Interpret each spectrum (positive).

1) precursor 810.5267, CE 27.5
184.0732 / 100 [C5H15NO4P+]; 86.0969 / 29 [C5H12N+]; 124.9999 / 19 [C2H6O4P+]; 774.5061 / 7 [C44H73NO8P+ loss of 2 H2O]; 60.0816 / 6 [C3H10N+]; 71.0736 / 3; 98.9845 / 3; 104.1073 / 2
Ion formula C44H77NO10P+; adduct and structure open.
Candidates, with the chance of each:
- CCCCCC=CCC1C=CC(=O)C1=CC1OC1CCCC(=O)OC(COC(=O)CCCCCCCCCCCCCCC)COP(=O)(O)OCC[N+](C)(C)C as [M]+ (0.09)
- CCC=CCC=CC=CC(O)CCCCCCCC(=O)OCC(COP(=O)(O)OCC[N+](C)(C)C)OC(=O)CCCCCCCCc1oc(CCC)c(C)c1C as [M+H]+ (0.05)
- CCC=CCC=CC=CC(O)CCCCCCCC(=O)OC(COC(=O)CCCCCCCCc1oc(CCC)c(C)c1C)COP(=O)(O)OCC[N+](C)(C)C as [M+H]+ (0.04)
- CCC=CCC(O)C=CC=CCCCCCCCC(=O)OCC(COP(=O)(O)OCC[N+](C)(C)C)OC(=O)CCCCCCCCc1oc(CCC)c(C)c1C as [M+H]+ (0.03)
- something else (0.79)

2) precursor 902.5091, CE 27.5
543.3676 / 100 [C33H51O6+]; 283.1537 / 86 [C15H23O5+]; 335.2577 / 84 [C21H35O3+]; 81.0705 / 41 [C6H9+]; 93.0703 / 40 [C7H9+]; 67.0550 / 34 [C5H7+]; 79.0548 / 29 [C6H7+]; 95.0860 / 28 [C7H11+]; 107.0858 / 23 [C8H11+]; 145.1010 / 18 [C11H13+]; 135.1167 / 17 [C10H15+]; 91.0547 / 17 [C7H7+]; 105.0701 / 17 [C8H9+]; 163.1117 / 16 [C11H15O+]
Likely formula C45H72O17 ([M+NH4]+, ion C45H76NO17+).

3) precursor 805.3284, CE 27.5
522.2230 / 100 [C28H32N3O7+]; 520.2075 / 36 [C28H30N3O7+]; 337.1179 / 32 [C19H17N2O4+]; 263.1177 / 25 [C17H15N2O+]; 357.1441 / 22 [C19H21N2O5+]; 279.1126 / 20 [C17H15N2O2+]; 684.2755 / 20 [C34H42N3O12+]; 369.1441 / 17 [C20H21N2O5+]; 291.1124 / 14 [C18H15N2O2+]; 367.1286 / 13 [C20H19N2O5+]; 166.0862 / 13 [C9H12NO2+]; 355.1286 / 11 [C19H19N2O5+]; 250.1098 / 10 [C16H14N2O+•]; 309.1230 / 10 [C18H17N2O3+]
Likely formula C41H48N4O13 ([M+H]+, ion C41H49N4O13+). Likely class: Tetrapyrroles and derivatives.

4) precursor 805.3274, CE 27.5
611.2490 / 100; 204.0653 / 42 [C11H10NO3+]; 773.3013 / 29 [C40H45N4O12+ loss of CH4O]; 458.1703 / 27 [C26H24N3O5+]; 399.1569 / 26 [C24H21N3O3+•]; 643.2755 / 25; 172.0389 / 24; 357.1440 / 21 [C19H21N2O5+]; 416.1597 / 17 [C24H22N3O4+]; 269.1282 / 17 [C16H17N2O2+]; 190.0496 / 17 [C10H8NO3+]; 398.1494 / 17 [C24H20N3O3+]; 166.0861 / 15 [C9H12NO2+]; 325.1175 / 14 [C18H17N2O4+]
C41H48N4O13, [M+H]+: Ep-PxB-5 or an isomer (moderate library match). C=CC1=C(C)C(=Cc2[nH]c(C3c4[nH]c(Cc5[nH]c(C=O)c(C)c5CCOC5OC(CO)C(O)C(O)C5O)c(C)c4C(=O)C3C(=O)OC)c(CCC(=O)O)c2C)NC1=O.

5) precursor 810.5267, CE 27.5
184.0731 / 100 [C5H15NO4P+]; 86.0969 / 32 [C5H12N+]; 124.9998 / 20 [C2H6O4P+]; 60.0815 / 6 [C3H10N+]; 104.1071 / 4; 71.0736 / 3; 810.5272 / 3 [C44H77NO10P+ precursor]; 98.9844 / 3; 185.0760 / 1
Ion formula C44H77NO10P+; adduct and structure open.
Candidates, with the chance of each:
- CCCCCC=CCC1C=CC(=O)C1=CC1OC1CCCC(=O)OC(COC(=O)CCCCCCCCCCCCCCC)COP(=O)(O)OCC[N+](C)(C)C as [M]+ (0.09)
- CCC=CCC=CC=CC(O)CCCCCCCC(=O)OCC(COP(=O)(O)OCC[N+](C)(C)C)OC(=O)CCCCCCCCc1oc(CCC)c(C)c1C as [M+H]+ (0.05)
- CCC=CCC=CC=CC(O)CCCCCCCC(=O)OC(COC(=O)CCCCCCCCc1oc(CCC)c(C)c1C)COP(=O)(O)OCC[N+](C)(C)C as [M+H]+ (0.04)
- CCC=CCC(O)C=CC=CCCCCCCCC(=O)OCC(COP(=O)(O)OCC[N+](C)(C)C)OC(=O)CCCCCCCCc1oc(CCC)c(C)c1C as [M+H]+ (0.03)
- something else (0.79)

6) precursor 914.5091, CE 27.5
555.3677 / 100 [C34H51O6+]; 105.0702 / 25 [C8H9+]; 275.2004 / 24 [C18H27O2+]; 91.0547 / 20 [C7H7+]; 281.1744 / 19 [C16H25O4+]; 93.0704 / 17 [C7H9+]; 81.0705 / 17 [C6H9+]; 79.0549 / 17 [C6H7+]; 97.0652 / 15 [C6H9O+]; 67.0550 / 14 [C5H7+]; 133.1012 / 14 [C10H13+]; 119.0857 / 13 [C9H11+]; 95.0860 / 11 [C7H11+]; 349.2368 / 11 [C21H33O4+]
Likely formula C46H72O17 ([M+NH4]+, ion C46H76NO17+).

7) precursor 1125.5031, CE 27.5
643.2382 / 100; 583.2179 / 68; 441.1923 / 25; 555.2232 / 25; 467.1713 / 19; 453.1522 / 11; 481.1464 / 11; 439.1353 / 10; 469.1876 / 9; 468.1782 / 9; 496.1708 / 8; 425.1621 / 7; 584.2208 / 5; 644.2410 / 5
No annotation.

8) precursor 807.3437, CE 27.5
613.2650 / 100; 337.1180 / 44 [C19H17N2O4+]; 297.1229 / 41 [C17H17N2O3+]; 285.1231 / 35 [C16H17N2O3+]; 166.0863 / 33 [C9H12NO2+]; 775.3169 / 30 [C40H47N4O12+ loss of CH4O]; 204.0654 / 30 [C11H10NO3+]; 279.1125 / 26 [C17H15N2O2+]; 136.0757 / 24 [C8H10NO+]; 490.1970 / 24 [C27H28N3O6+]; 152.0706 / 19 [C8H10NO2+]; 172.0392 / 19 [C10H6NO2+]; 652.2501 / 18 [C33H38N3O11+]; 448.1858 / 18 [C25H26N3O5+]
Likely formula C41H50N4O13 ([M+H]+, ion C41H51N4O13+). Likely class: Tetrapyrroles and derivatives.
Candidates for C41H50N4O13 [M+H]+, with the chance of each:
- C=CC1=C(C)C(Cc2[nH]c(C3c4[nH]c(Cc5[nH]c(C=O)c(C)c5CCOC5OC(CO)C(O)C(O)C5O)c(C)c4C(=O)C3C(=O)OC)c(CCC(=O)O)c2C)NC1=O (0.47)
- something else (0.53)

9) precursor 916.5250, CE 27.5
539.3725 / 100 [C34H51O5+]; 93.0703 / 75 [C7H9+]; 91.0547 / 75 [C7H7+]; 79.0548 / 69 [C6H7+]; 105.0702 / 68 [C8H9+]; 281.1743 / 65 [C16H25O4+]; 259.2054 / 55 [C18H27O+]; 147.1166 / 55 [C11H15+]; 119.0856 / 54 [C9H11+]; 67.0549 / 54 [C5H7+]; 81.0704 / 52 [C6H9+]; 133.1011 / 38 [C10H13+]; 333.2418 / 37 [C21H33O3+]; 95.0859 / 35 [C7H11+]
Likely formula C46H74O17 ([M+NH4]+, ion C46H78NO17+).

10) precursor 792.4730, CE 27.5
67.0550 / 100 [C5H7+]; 439.2690 / 96 [C24H39O7+]; 81.0341 / 77 [C5H5O+]; 81.0705 / 74 [C6H9+]; 479.3003 / 64 [C27H43O7+]; 91.0547 / 59 [C7H7+]; 285.1692 / 54 [C15H25O5+]; 211.1328 / 54 [C12H19O3+]; 559.3627 / 52; 193.1222 / 51 [C12H17O2+]; 79.0549 / 51 [C6H7+]; 109.1015 / 50 [C8H13+]; 93.0703 / 48 [C7H9+]; 105.0701 / 46 [C8H9+]
Likely formula C39H66O15 ([M+NH4]+, ion C39H70NO15+).

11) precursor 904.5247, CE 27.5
545.3828 / 100 [C33H53O6+]; 285.1691 / 69 [C15H25O5+]; 335.2574 / 59 [C21H35O3+]; 211.1326 / 57 [C12H19O3+]; 81.0340 / 44 [C5H5O+]; 81.0704 / 44 [C6H9+]; 67.0549 / 40 [C5H7+]; 193.1221 / 36 [C12H17O2+]; 79.0548 / 32 [C6H7+]; 93.0703 / 32 [C7H9+]; 91.0546 / 31 [C7H7+]; 95.0859 / 28 [C7H11+]; 85.0289 / 27 [C4H5O2+]; 105.0701 / 23 [C8H9+]
Likely formula C45H74O17 ([M+NH4]+, ion C45H78NO17+).

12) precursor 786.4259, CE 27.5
485.3255 / 100 [C30H45O5+]; 467.3156 / 79 [C30H43O4+]; 173.1324 / 71 [C13H17+]; 145.1010 / 71 [C11H13+]; 119.0857 / 67 [C9H11+]; 187.1480 / 65 [C14H19+]; 199.1480 / 65 [C15H19+]; 159.1169 / 61 [C12H15+]; 439.3202 / 59 [C29H43O3+]; 85.0290 / 58 [C4H5O2+]; 105.0702 / 57 [C8H9+]; 457.3307 / 55; 221.1534 / 51 [C14H21O2+]; 127.0390 / 49
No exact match. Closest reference: a known compound, CC1(C=O)CCC2(C(=O)OC3OC(CO)C(O)C(O)C3O)CCC3(C)C(=CCC4C5(C)CC(O)C(OC6OCC(O)C(O)C6O)C(C)(CO)C5CCC43C)C2C1 ([M+NH4]+ 814.4583), shifted by -28.0313 (-C2H4). (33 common, 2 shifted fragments) Likely C39H60O15, observed as [M+NH4]+. Treat the relationship as a lead only.

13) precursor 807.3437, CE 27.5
613.2645 / 100; 297.1228 / 46 [C17H17N2O3+]; 337.1176 / 46 [C19H17N2O4+]; 166.0862 / 41 [C9H12NO2+]; 285.1229 / 35 [C16H17N2O3+]; 204.0652 / 34 [C11H10NO3+]; 775.3167 / 32 [C40H47N4O12+ loss of CH4O]; 279.1123 / 29 [C17H15N2O2+]; 136.0755 / 27 [C8H10NO+]; 490.1964 / 25 [C27H28N3O6+]; 172.0391 / 23 [C10H6NO2+]; 152.0704 / 21 [C8H10NO2+]; 652.2495 / 19 [C33H38N3O11+]; 309.1230 / 19 [C18H17N2O3+]
Likely formula C41H50N4O13 ([M+H]+, ion C41H51N4O13+).
Candidates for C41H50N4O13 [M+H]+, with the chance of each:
- C=CC1=C(C)C(Cc2[nH]c(C3c4[nH]c(Cc5[nH]c(C=O)c(C)c5CCOC5OC(CO)C(O)C(O)C5O)c(C)c4C(=O)C3C(=O)OC)c(CCC(=O)O)c2C)NC1=O (0.47)
- something else (0.53)

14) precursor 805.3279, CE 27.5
611.2493 / 100; 204.0653 / 36 [C11H10NO3+]; 458.1706 / 27 [C26H24N3O5+]; 399.1572 / 24 [C24H21N3O3+•]; 773.3021 / 21 [C40H45N4O12+ loss of CH4O]; 172.0392 / 19; 357.1442 / 18 [C19H21N2O5+]; 325.1178 / 17 [C18H17N2O4+]; 398.1496 / 17 [C24H20N3O3+]; 416.1597 / 16 [C24H22N3O4+]; 190.0496 / 14 [C10H8NO3+]; 166.0862 / 14 [C9H12NO2+]; 287.1385 / 14 [C16H19N2O3+]; 643.2758 / 14
[M+H]+ of C41H48N4O13. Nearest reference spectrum Ep-PxB-5, OC1C(OCCc2c(Cc3[nH]c4c(c3C)C(=O)C(C(=O)OC)C4c3[nH]c(C=C4NC(=O)C(C=C)=C4C)c(C)c3CCC(=O)O)[nH]c(C=O)c2C)OC(CO)C(O)C1O; the fit is partial, so an isomer is as likely.

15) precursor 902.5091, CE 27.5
543.3676 / 100 [C33H51O6+]; 283.1537 / 86 [C15H23O5+]; 335.2577 / 84 [C21H35O3+]; 81.0705 / 41 [C6H9+]; 93.0703 / 40 [C7H9+]; 67.0550 / 34 [C5H7+]; 79.0548 / 29 [C6H7+]; 95.0860 / 28 [C7H11+]; 107.0858 / 23 [C8H11+]; 145.1010 / 18 [C11H13+]; 135.1167 / 17 [C10H15+]; 91.0547 / 17 [C7H7+]; 105.0701 / 17 [C8H9+]; 163.1117 / 16 [C11H15O+]
Likely formula C45H72O17 ([M+NH4]+, ion C45H76NO17+).

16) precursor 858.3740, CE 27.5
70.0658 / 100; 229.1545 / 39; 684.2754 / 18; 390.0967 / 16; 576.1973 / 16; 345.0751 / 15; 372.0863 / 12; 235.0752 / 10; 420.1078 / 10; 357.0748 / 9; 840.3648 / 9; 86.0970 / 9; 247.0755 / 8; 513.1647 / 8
No confident match or formula.

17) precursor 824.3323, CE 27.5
209.0806 / 100 [C11H13O4+]; 191.0700 / 46 [C11H11O3+]; 181.0493 / 38 [C9H9O4+]; 167.0701 / 30 [C9H11O3+]; 149.0596 / 23 [C9H9O2+]; 417.1537 / 19 [C22H25O8+]; 177.0544 / 15 [C10H9O3+]; 263.0912 / 14 [C14H15O5+]; 121.0649 / 12 [C8H9O+]; 181.0853 / 12 [C10H13O3+]; 163.0751 / 11 [C10H11O2+]; 106.0416 / 11 [C7H6O+•]; 131.0491 / 10 [C9H7O+]; 103.0545 / 9 [C8H7+]
Likely formula C39H50O18 ([M+NH4]+, ion C39H54NO18+). Likely class: Lignan glycosides.

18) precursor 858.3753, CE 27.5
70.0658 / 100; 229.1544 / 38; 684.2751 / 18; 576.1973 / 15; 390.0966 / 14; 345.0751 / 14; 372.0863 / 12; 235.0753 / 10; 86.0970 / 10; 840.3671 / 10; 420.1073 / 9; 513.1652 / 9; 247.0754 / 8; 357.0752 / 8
No annotation.
